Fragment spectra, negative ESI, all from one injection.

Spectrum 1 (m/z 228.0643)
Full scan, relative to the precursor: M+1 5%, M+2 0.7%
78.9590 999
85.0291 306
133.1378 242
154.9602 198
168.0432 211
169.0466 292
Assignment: Main product ions: 168.0432 C4H11NO4P-, 85.0291 C4H5O2-, 78.9590 O3P-. Ion formula C6H15NO6P-; adduct and structure open. Confidence 0.92. RT = 16.5 min CE 37.

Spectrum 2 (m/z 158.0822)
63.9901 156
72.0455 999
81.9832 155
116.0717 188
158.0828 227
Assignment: Fragment formulas: 116.0717 C5H10NO2-, 72.0455 C3H6NO-. Ion C7H12NO3-, likely [M-H]- of C7H13NO3; structure open. Confidence 0.97. RT = 16.5 min CE 37.

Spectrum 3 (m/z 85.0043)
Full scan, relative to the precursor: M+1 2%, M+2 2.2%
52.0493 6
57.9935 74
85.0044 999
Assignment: Ion C2HN2O2-, likely [M-H]- of C2H2N2O2; structure open. Confidence 0.94. RT = 16.5 min CE 37.

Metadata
Source: Mus musculus
MS platform: Thermo Q Exactive Plus Orbitrap
Sample: material: primary hepatocytes; treatment: 5 mM glutamine resupply after glutamine-free medium; time: 60 min after glutamine; genotype: GLS2 knockout; chromatography: Other; HILICpak VT50 2D column (150 mm x 2.0 mm, 5 µm particle size, Shodex, Japan)
Study: GLS2KO vs WT mouse hepatocytes
Accession: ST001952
